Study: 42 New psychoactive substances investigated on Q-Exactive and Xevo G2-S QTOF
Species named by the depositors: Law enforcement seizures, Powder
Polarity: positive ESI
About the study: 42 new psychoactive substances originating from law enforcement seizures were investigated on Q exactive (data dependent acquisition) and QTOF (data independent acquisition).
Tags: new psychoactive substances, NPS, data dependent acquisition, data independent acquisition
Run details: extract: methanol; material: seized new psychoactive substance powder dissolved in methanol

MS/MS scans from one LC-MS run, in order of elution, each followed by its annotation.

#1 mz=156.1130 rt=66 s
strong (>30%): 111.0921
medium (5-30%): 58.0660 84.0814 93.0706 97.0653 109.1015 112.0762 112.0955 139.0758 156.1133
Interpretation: Ion C7H14N3O+, likely [M+H]+ of C7H13N3O; structure open. Class: Carboxylic acids and derivatives.
Peak formulas, by exact mass: 58.0660 = C3H8N+; 84.0814 = C5H10N+; 97.0653 = C6H9O+; 111.0921 = C6H11N2+; 112.0762 = C6H10NO+; 156.1133 = precursor

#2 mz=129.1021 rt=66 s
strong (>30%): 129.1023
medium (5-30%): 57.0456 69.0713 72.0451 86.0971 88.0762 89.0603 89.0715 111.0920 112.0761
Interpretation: The ion is C6H13N2O+.
Peak formulas, by exact mass: 57.0456 = C2H5N2+; 69.0713 = C5H9+; 72.0451 = C3H6NO+; 86.0971 = C5H12N+; 88.0762 = C4H10NO+; 89.0715 = C3H9N2O+; 111.0920 = C6H11N2+; 112.0761 = C6H10NO+; 129.1023 = precursor

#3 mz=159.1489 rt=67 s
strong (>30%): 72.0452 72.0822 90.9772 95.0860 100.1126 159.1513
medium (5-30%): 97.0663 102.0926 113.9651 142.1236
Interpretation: Ion C8H19N2O+, likely [M+H]+ of C8H18N2O; structure open.
Peak formulas, by exact mass: 72.0452 = C3H6NO+; 72.0822 = C4H10N+; 95.0860 = C7H11+; 100.1126 = C6H14N+; 102.0926 = C5H12NO+; 142.1236 = C8H16NO+; 159.1513 = precursor

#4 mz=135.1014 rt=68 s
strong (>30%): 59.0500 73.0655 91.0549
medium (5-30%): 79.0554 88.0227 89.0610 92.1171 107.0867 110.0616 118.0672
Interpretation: Ion C6H15O3+, likely [M+H]+ of C6H14O3; structure open. Class: Organooxygen compounds.
Peak formulas, by exact mass: 59.0500 = C3H7O+; 73.0655 = C4H9O+; 89.0610 = C4H9O2+
Possible structures for C6H14O3 [M+H]+ (probability): 2-(2-Ethoxyethoxy)ethanol, CCOCCOCCO (0.34); Diglyme, COCCOCCOC (0.06); other (0.60)

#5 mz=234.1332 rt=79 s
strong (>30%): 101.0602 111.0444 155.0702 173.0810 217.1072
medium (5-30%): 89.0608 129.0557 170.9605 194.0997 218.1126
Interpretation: The ion is C10H20NO5+.
Peak formulas, by exact mass: 89.0608 = C4H9O2+; 101.0602 = C5H9O2+; 111.0444 = C6H7O2+; 129.0557 = C6H9O3+; 155.0702 = C8H11O3+; 173.0810 = C8H13O4+; 217.1072 = C10H17O5+

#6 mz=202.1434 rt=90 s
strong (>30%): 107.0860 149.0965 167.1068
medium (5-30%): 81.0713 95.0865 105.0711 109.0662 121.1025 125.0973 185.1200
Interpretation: Ion C10H20NO3+, likely [M+NH4]+ of C10H16O3; structure open. Class: Lactones.
Peak formulas, by exact mass: 81.0713 = C6H9+; 95.0865 = C7H11+; 105.0711 = C8H9+; 107.0860 = C8H11+; 109.0662 = C7H9O+; 121.1025 = C9H13+; 125.0973 = C8H13O+; 149.0965 = C10H13O+; 167.1068 = C10H15O2+
Possible structures for C10H16O3 [M+NH4]+ (probability): CC(=O)CCCCC1CCC(=O)O1 (in silico) (0.17); CC(=O)CCC1CC(=O)OC1(C)C (0.03); 6,6-dimethyl-5-(2-oxopropyl)oxan-2-one, CC(=O)CC1CCC(=O)OC1(C)C (0.03); other (0.77)

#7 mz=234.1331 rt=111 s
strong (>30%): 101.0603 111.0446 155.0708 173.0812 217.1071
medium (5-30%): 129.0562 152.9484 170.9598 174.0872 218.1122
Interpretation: The ion is C10H20NO5+.
Peak formulas, by exact mass: 101.0603 = C5H9O2+; 111.0446 = C6H7O2+; 129.0562 = C6H9O3+; 155.0708 = C8H11O3+; 173.0812 = C8H13O4+; 217.1071 = C10H17O5+

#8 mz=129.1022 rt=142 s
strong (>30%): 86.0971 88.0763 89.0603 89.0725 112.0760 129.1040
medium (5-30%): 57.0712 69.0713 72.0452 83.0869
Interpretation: The ion is C6H13N2O+.
Peak formulas, by exact mass: 57.0712 = C4H9+; 69.0713 = C5H9+; 72.0452 = C3H6NO+; 86.0971 = C5H12N+; 88.0763 = C4H10NO+; 89.0725 = C3H9N2O+; 112.0760 = C6H10NO+; 129.1040 = precursor

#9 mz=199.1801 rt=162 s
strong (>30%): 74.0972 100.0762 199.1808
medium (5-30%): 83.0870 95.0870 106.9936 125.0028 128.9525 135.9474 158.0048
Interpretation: Ion C11H23N2O+, likely [M+H]+ of C11H22N2O; structure open. Class: Organic carbonic acids and derivatives.
Peak formulas, by exact mass: 74.0972 = C4H12N+; 83.0870 = C6H11+; 95.0870 = C7H11+; 100.0762 = C5H10NO+; 199.1808 = precursor
Possible structures for C11H22N2O [M+H]+ (probability): 3-cyclohexyl-1,1-diethylurea, CCN(CC)C(=O)NC1CCCCC1 (0.36); other (0.64)

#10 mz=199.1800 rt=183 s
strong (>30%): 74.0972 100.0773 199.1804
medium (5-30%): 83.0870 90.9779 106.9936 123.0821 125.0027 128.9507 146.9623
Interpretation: Ion C11H23N2O+, likely [M+H]+ of C11H22N2O; structure open. Class: Organic carbonic acids and derivatives.
Peak formulas, by exact mass: 74.0972 = C4H12N+; 83.0870 = C6H11+; 100.0773 = C5H10NO+; 199.1804 = precursor
Possible structures for C11H22N2O [M+H]+ (probability): 3-cyclohexyl-1,1-diethylurea, CCN(CC)C(=O)NC1CCCCC1 (0.36); other (0.64)

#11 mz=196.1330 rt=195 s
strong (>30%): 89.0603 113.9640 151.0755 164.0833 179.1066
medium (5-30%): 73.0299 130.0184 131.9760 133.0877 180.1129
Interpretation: The ion is C11H18NO2+. Class: Benzene and substituted derivatives.
Peak formulas, by exact mass: 73.0299 = C3H5O2+; 151.0755 = C9H11O2+; 179.1066 = C11H15O2+

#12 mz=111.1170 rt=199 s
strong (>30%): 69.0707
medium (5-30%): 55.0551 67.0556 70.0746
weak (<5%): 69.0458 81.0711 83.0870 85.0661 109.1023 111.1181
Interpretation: The ion is C8H15+.
Peak formulas, by exact mass: 55.0551 = C4H7+; 67.0556 = C5H7+; 69.0707 = C5H9+; 111.1181 = precursor

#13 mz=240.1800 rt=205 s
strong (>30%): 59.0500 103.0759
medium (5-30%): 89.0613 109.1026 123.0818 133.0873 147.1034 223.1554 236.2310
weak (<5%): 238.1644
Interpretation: C10H22O5, seen as [M+NH4]+; assigned to Tetraglyme, COCCOCCOCCOCCOC. Class: Organooxygen compounds.
Peak formulas, by exact mass: 59.0500 = C3H7O+; 89.0613 = C4H9O2+ (*COCCOC); 103.0759 = C5H11O2+ (*CCOCCOC); 109.1026 = C8H13+; 123.0818 = C8H11O+; 147.1034 = C7H15O3+ (*CCOCCOCCOC); 223.1554 = C10H23O5+
Possible structures for C10H22O5 [M+NH4]+ (probability): Tetraglyme, COCCOCCOCCOCCOC (0.97); other (0.03)

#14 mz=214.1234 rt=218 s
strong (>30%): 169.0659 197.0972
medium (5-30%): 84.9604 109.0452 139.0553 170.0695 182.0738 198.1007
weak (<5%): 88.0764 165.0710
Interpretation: C14H16NO+ fits the precursor and fragments; [M+H]+ of C14H15NO. Structure not assigned.
Peak formulas, by exact mass: 139.0553 = C11H7+; 165.0710 = C13H9+; 169.0659 = C12H9O+; 197.0972 = C14H13O+

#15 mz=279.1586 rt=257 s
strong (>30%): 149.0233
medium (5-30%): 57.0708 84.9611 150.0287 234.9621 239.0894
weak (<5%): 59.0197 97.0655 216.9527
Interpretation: Ion C16H23O4+, likely [M+H]+ of C16H22O4; structure open. Class: Benzene and substituted derivatives.
Peak formulas, by exact mass: 57.0708 = C4H9+; 149.0233 = C8H5O3+
Possible structures for C16H22O4 [M+H]+ (probability): Dibutyl phthalate, CCCCOC(=O)c1ccccc1C(=O)OCCCC (0.30); Diisobutyl phthalate, CC(C)COC(=O)c1ccccc1C(=O)OCC(C)C (0.11); other (0.59)

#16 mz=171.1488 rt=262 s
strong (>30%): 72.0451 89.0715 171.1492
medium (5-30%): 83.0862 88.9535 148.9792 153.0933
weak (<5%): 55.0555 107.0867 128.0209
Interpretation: Ion C9H19N2O+, likely [M+H]+ of C9H18N2O; structure open.
Peak formulas, by exact mass: 55.0555 = C4H7+; 72.0451 = C3H6NO+; 83.0862 = C6H11+; 89.0715 = C3H9N2O+; 107.0867 = C8H11+; 171.1492 = precursor
Possible structures for C9H18N2O [M+H]+ (probability): 3-Cyclohexyl-1,1-dimethylurea, CN(C)C(=O)NC1CCCCC1 (0.49); other (0.51)

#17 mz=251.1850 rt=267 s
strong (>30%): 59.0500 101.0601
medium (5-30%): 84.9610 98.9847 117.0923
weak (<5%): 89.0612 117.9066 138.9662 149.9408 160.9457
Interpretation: Ion C12H27O5+, likely [M+H]+ of C12H26O5; structure open. Class: Organooxygen compounds.
Peak formulas, by exact mass: 59.0500 = C3H7O+; 101.0601 = C5H9O2+; 117.0923 = C6H13O2+
Possible structures for C12H26O5 [M+H]+ (probability): Tetrapropylene glycol, CC(O)COC(C)COC(C)COC(C)CO (0.22); CC(O)COC(C)COCC(C)OCC(C)O (0.04); other (0.74)

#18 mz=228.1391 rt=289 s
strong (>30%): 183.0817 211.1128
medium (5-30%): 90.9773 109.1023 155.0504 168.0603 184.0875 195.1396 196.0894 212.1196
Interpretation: Ion formula probably C15H18NO+.
Peak formulas, by exact mass: 109.1023 = C8H13+; 155.0504 = C11H7O+; 183.0817 = C13H11O+; 211.1128 = C15H15O+

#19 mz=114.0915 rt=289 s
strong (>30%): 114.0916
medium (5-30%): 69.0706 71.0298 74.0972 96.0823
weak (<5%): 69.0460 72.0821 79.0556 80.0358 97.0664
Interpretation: The ion is C6H12NO+.
Peak formulas, by exact mass: 69.0706 = C5H9+; 72.0821 = C4H10N+; 79.0556 = C6H7+; 96.0823 = C6H10N+; 97.0664 = C6H9O+; 114.0916 = precursor

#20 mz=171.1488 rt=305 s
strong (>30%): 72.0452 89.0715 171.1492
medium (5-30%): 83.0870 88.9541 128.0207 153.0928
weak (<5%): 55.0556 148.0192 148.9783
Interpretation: Ion C9H19N2O+, likely [M+H]+ of C9H18N2O; structure open.
Peak formulas, by exact mass: 55.0556 = C4H7+; 72.0452 = C3H6NO+; 83.0870 = C6H11+; 89.0715 = C3H9N2O+; 171.1492 = precursor
Possible structures for C9H18N2O [M+H]+ (probability): 3-Cyclohexyl-1,1-dimethylurea, CN(C)C(=O)NC1CCCCC1 (0.49); other (0.51)

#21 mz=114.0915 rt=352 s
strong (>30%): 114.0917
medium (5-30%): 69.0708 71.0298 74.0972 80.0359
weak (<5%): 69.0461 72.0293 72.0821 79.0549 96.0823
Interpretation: The ion is C6H12NO+.
Peak formulas, by exact mass: 69.0708 = C5H9+; 72.0821 = C4H10N+; 79.0549 = C6H7+; 96.0823 = C6H10N+; 114.0917 = precursor

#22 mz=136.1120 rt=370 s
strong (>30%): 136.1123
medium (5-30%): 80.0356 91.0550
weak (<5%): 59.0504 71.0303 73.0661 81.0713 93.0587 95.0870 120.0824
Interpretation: The ion is C9H14N+.
Peak formulas, by exact mass: 81.0713 = C6H9+; 91.0550 = C7H7+; 95.0870 = C7H11+; 120.0824 = C8H10N+; 136.1123 = precursor

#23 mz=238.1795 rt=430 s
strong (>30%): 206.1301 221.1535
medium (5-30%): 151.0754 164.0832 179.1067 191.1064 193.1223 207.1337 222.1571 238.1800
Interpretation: The ion is C14H24NO2+. Class: Benzene and substituted derivatives.
Peak formulas, by exact mass: 151.0754 = C9H11O2+; 179.1067 = C11H15O2+; 193.1223 = C12H17O2+; 221.1535 = C14H21O2+; 238.1800 = precursor

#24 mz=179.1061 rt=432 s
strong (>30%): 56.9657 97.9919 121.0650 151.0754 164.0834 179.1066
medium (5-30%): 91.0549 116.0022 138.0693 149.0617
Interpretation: Ion C11H15O2+, likely [M+H]+ of C11H14O2; structure open.
Peak formulas, by exact mass: 91.0549 = C7H7+; 121.0650 = C8H9O+; 149.0617 = C9H9O2+; 151.0754 = C9H11O2+; 179.1066 = precursor

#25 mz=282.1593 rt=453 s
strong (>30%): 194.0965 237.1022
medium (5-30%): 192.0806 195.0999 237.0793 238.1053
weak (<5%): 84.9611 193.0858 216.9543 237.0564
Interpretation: Ion C17H20N3O+, likely [M+H]+ of C17H19N3O; structure open. Class: Benzazepines.
Peak formulas, by exact mass: 192.0806 = C14H10N+; 194.0965 = C14H12N+; 237.1022 = C15H13N2O+
Possible structures for C17H19N3O [M+H]+ (probability): CN(C)C1Cc2ccccc2N(C(N)=O)c2ccccc21 (in silico) (0.14); other (0.86)

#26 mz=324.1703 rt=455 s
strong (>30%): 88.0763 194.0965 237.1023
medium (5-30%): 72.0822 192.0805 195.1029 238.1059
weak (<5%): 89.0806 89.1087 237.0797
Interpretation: Ion C19H22N3O2+, likely [M+H]+ of C19H21N3O2; structure open.
Peak formulas, by exact mass: 72.0822 = C4H10N+; 88.0763 = C4H10NO+; 192.0805 = C14H10N+; 194.0965 = C14H12N+; 237.1023 = C15H13N2O+

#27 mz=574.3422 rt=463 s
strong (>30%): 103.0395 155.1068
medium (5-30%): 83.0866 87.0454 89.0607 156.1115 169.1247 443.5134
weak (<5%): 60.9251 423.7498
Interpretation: Ion C25H52NO13+, likely [M+NH4]+ of C25H48O13; structure open. Class: Carboxylic acids and derivatives.
Peak formulas, by exact mass: 83.0866 = C6H11+; 87.0454 = C4H7O2+; 89.0607 = C4H9O2+; 103.0395 = C4H7O3+; 155.1068 = C9H15O2+

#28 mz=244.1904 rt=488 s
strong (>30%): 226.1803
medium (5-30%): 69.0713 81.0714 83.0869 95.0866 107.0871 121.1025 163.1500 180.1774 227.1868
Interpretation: Ion C13H26NO3+, likely [M+H]+ of C13H25NO3; structure open. Class: Fatty Acyls.
Peak formulas, by exact mass: 69.0713 = C5H9+; 81.0714 = C6H9+; 83.0869 = C6H11+; 95.0866 = C7H11+; 107.0871 = C8H11+; 121.1025 = C9H13+; 163.1500 = C12H19+; 226.1803 = C13H24NO2+
Possible structures for C13H25NO3 [M+H]+ (probability): 13-amino-13-oxotridecanoic acid, NC(=O)CCCCCCCCCCCC(=O)O (in silico) (0.21); other (0.79)

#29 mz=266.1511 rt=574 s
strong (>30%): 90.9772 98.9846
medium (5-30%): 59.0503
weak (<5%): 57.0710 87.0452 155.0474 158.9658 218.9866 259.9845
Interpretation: The ion is C13H25KNO2+. Another ion of the same compound would help confirm this.
Peak formulas, by exact mass: 59.0503 = C3H7O+; 87.0452 = C4H7O2+; 98.9846 = C2H4KO2+; 155.0474 = C6H12KO2+

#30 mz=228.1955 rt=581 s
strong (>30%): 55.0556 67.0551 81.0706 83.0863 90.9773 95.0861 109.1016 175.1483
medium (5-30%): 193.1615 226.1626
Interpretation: The ion is C13H26NO2+.
Peak formulas, by exact mass: 55.0556 = C4H7+; 67.0551 = C5H7+; 81.0706 = C6H9+; 83.0863 = C6H11+; 95.0861 = C7H11+; 109.1016 = C8H13+; 175.1483 = C13H19+

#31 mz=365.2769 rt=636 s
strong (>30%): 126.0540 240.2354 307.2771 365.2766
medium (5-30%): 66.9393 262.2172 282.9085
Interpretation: [M+Na]+ of C19H38N2O3: Lauramidopropyl betaine, CCCCCCCCCCCC(=O)NCCC[N+](C)(C)CC(=O)[O-], or an isomer much like it. Class: Carboxylic acids and derivatives.
Peak formulas, by exact mass: 240.2354 = C15H30NO+; 307.2771 = C19H35N2O+; 365.2766 = precursor
Possible structures for C19H38N2O3 [M+Na]+ (probability): Lauramidopropyl betaine, CCCCCCCCCCCC(=O)NCCC[N+](C)(C)CC(=O)[O-] (0.94); other (0.06)

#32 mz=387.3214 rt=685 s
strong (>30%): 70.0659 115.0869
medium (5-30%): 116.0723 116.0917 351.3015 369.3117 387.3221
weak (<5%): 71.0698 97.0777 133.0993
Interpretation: Tentative: 3-hydroxyhexadecanoyl ornithine (C21H42N2O4, [M+H]+), CCCCCCCCCCCCCC(O)CC(=O)NC(CCCN)C(=O)O, or a close isomer. Branching and double-bond position are not determined by this spectrum.
Peak formulas, by exact mass: 70.0659 = C4H8N+; 115.0869 = C5H11N2O+; 116.0723 = C5H10NO2+; 351.3015 = C21H39N2O2+; 369.3117 = C21H41N2O3+; 387.3221 = precursor

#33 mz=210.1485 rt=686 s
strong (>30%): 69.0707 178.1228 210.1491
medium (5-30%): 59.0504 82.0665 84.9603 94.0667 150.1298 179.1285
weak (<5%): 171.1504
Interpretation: Ion C12H20NO2+, likely [M+H]+ of C12H19NO2; structure open.
Peak formulas, by exact mass: 59.0504 = C3H7O+; 69.0707 = C5H9+; 82.0665 = C5H8N+; 94.0667 = C6H8N+; 150.1298 = C10H16N+; 178.1228 = C11H16NO+; 210.1491 = precursor

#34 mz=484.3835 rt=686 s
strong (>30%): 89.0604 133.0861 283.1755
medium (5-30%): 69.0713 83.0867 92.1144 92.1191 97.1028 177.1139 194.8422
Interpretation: Ion C24H54NO8+, likely [M+NH4]+ of C24H50O8; structure open.
Peak formulas, by exact mass: 69.0713 = C5H9+; 83.0867 = C6H11+; 89.0604 = C4H9O2+; 97.1028 = C7H13+; 133.0861 = C6H13O3+; 177.1139 = C8H17O4+; 283.1755 = C12H27O7+
Possible structures for C24H50O8 [M+NH4]+ (probability): OCCCCCCCCCCCCOCCOCCOCCOCCOCCOCCO (0.26); CCCCCCCCCCC(O)COCCOCCOCCOCCOCCOCCO (0.06); other (0.68)

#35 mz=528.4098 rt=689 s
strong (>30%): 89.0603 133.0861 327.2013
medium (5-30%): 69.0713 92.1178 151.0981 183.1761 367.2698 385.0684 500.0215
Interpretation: Ion C26H58NO9+, likely [M+NH4]+ of C26H54O9; structure open.
Peak formulas, by exact mass: 69.0713 = C5H9+; 89.0603 = C4H9O2+; 133.0861 = C6H13O3+; 151.0981 = C6H15O4+; 183.1761 = C12H23O+; 327.2013 = C14H31O8+; 367.2698 = C18H39O7+
Possible structures for C26H54O9 [M+NH4]+ (probability): CCCCCCCCCCC(O)COCCOCCOCCOCCOCCOCCOCCO (0.15); OCCCCCCCCCCCCOCCOCCOCCOCCOCCOCCOCCO (in silico) (0.05); CCCCCCCCCCCC(O)OCCOCCOCCOCCOCCOCCOCCO (in silico) (0.03); other (0.77)

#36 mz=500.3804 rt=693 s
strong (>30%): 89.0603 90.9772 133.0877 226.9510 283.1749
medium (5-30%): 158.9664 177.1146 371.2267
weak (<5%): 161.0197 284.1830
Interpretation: Ion C24H54NO9+, likely [M+NH4]+ of C24H50O9; structure open. Class: Organooxygen compounds.
Peak formulas, by exact mass: 89.0603 = C4H9O2+; 133.0877 = C6H13O3+; 283.1749 = C12H27O7+; 371.2267 = C16H35O9+

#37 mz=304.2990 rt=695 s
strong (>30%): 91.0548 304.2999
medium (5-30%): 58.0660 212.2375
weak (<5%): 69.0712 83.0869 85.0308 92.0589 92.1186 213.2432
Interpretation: [M]+ of C21H38N: Benzododecinium, CCCCCCCCCCCC[N+](C)(C)Cc1ccccc1, or an isomer much like it. Class: Benzene and substituted derivatives.
Peak formulas, by exact mass: 58.0660 = C3H8N+; 91.0548 = C7H7+; 212.2375 = C14H30N+; 304.2999 = precursor
Possible structures for C21H38N [M]+ (probability): Benzododecinium, CCCCCCCCCCCC[N+](C)(C)Cc1ccccc1 (0.97); other (0.03)

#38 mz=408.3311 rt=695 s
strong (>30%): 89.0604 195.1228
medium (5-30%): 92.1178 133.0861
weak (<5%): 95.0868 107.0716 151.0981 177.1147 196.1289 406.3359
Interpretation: Ion C21H46NO6+, likely [M+NH4]+ of C21H42O6; structure open.
Peak formulas, by exact mass: 95.0868 = C7H11+; 151.0981 = C6H15O4+; 195.1228 = C8H19O5+
